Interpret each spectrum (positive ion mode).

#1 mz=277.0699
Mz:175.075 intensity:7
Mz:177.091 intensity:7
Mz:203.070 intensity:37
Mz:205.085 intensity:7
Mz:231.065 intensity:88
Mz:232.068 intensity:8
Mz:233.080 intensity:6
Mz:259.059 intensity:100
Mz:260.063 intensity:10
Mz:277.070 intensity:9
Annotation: C14H13O6+; most likely C14H12O6 as [M+H]+. No structure assigned. Estimated probability 0.91. Observed at 4.5 min.

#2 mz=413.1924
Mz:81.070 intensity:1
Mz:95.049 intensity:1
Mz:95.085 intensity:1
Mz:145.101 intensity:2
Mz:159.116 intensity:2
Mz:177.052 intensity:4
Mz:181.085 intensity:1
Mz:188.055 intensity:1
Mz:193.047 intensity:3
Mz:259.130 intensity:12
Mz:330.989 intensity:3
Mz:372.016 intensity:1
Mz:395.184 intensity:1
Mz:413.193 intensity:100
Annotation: C22H30NaO6+; most likely C22H30O6 as [M+Na]+. No structure assigned. Estimated probability 0.97. Observed at 4.5 min.

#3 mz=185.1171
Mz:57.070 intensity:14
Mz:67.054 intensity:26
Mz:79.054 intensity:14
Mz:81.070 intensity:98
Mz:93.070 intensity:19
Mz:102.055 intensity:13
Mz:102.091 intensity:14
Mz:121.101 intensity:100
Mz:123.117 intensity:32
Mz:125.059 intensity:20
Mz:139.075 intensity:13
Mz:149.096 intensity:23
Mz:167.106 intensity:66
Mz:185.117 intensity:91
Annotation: C10H17O3+; most likely C10H16O3 as [M+H]+. No structure assigned. Estimated probability 0.94. Observed at 4.5 min.

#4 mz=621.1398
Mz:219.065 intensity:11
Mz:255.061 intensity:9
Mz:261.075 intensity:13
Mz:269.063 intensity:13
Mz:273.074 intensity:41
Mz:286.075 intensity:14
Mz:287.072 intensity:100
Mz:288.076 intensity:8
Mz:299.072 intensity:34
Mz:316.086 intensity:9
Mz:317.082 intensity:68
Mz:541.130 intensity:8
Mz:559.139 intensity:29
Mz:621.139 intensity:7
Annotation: Not annotated. Observed at 4.6 min.

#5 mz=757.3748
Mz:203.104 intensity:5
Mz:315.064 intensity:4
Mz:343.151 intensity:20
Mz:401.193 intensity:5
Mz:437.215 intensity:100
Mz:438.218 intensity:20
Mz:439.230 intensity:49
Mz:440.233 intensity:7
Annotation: Unassigned. Observed at 4.6 min.

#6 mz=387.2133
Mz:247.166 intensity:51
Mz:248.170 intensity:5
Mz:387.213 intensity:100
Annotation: C21H32NaO5+; most likely C21H32O5 as [M+Na]+. No structure assigned. Estimated probability 0.98. Observed at 4.6 min.
Ranked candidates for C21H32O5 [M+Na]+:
- Talarolutin B, CC1CC(=O)C2=C(O1)OC1(C)CCC3C(C)(C)C(O)CC(O)C3(C)C1C2, p=22%
- Tricycloalternarene 6a, CC(CCC(O)C(C)(C)O)C1=CCC2(C)OC3=C(CC12)C(=O)CCC3O, p=11%
- Tricycloalternarene E, CC(CO)CCCC(C)C1=CCC2(C)OC3=C(CC12O)C(=O)C(O)CC3, p=11%
- Tricycloalternarene 6b, CC(CCC(O)C(C)(C)O)C1=CCC2(C)OC3=C(CC12)C(=O)C(O)CC3, p=8%
- other, p=48%

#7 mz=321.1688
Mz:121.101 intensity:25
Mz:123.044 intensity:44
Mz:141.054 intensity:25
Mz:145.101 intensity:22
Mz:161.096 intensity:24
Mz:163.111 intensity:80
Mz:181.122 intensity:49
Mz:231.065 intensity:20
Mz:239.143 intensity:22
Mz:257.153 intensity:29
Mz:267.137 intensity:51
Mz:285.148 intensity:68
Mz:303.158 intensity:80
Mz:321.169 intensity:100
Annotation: C18H25O5+; most likely C18H24O5 as [M+H]+. No structure assigned. Estimated probability 0.97. Observed at 4.6 min.
Ranked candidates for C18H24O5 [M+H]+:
- CC12CCC3C(CCC4(O)C(O)C(=O)C=CC34O)C1CCC2=O, p=4%
- Tricycloalternarene L, CC(CCC(=O)O)C1=CCC2(C)OC3=C(CC12)C(=O)CCC3O, p=3%
- Tricycloalternarene a, CC(CCC(=O)O)C1=CCC2(C)OC3=C(CC12)C(=O)C(O)CC3, p=3%
- other, p=90%

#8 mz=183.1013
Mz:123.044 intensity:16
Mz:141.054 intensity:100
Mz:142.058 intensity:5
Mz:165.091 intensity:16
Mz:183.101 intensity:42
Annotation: Composition C10H15O3+; not identified further. Estimated probability 1.00. Observed at 4.7 min.

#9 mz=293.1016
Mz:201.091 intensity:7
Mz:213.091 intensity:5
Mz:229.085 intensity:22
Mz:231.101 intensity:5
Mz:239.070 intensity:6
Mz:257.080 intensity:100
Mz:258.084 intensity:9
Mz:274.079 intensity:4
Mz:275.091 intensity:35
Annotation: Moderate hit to Altenuene, c1(OC)cc(O)c2c(c1)C1=CC(O)C(O)CC1(C)OC2=O; C15H16O6 as [M+H]+. The formula is firmer than the structure. Compound class: Benzopyrans. Observed at 4.7 min.

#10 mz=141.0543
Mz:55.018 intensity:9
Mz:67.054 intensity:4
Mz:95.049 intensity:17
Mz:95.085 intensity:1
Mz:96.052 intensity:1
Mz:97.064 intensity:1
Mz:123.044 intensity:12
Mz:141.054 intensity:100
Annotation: Composition C7H9O3+; not identified further. Estimated probability 1.00. Observed at 4.7 min.

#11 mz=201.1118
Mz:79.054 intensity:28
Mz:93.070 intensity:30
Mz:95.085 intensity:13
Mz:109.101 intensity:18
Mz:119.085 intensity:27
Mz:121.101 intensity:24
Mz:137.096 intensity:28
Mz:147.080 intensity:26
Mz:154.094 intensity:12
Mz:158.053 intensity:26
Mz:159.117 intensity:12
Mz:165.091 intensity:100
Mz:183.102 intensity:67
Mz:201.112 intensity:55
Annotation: Composition C10H17O4+; not identified further. Estimated probability 1.00. Observed at 4.7 min.

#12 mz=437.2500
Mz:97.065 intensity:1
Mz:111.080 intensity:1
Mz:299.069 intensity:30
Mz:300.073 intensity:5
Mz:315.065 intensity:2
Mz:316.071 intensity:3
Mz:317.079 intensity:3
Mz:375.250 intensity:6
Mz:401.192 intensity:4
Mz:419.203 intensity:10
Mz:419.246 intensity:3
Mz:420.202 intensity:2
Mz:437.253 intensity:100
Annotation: Unknown. Observed at 4.7 min.

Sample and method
Species: Alternaria
MS platform: Q Exactive
Material: fungal culture extract
Extract: ethyl acetate
Time: 3 weeks
Method: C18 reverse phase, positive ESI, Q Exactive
Title: Chemical and Genetic Fungal Diversity
Accession: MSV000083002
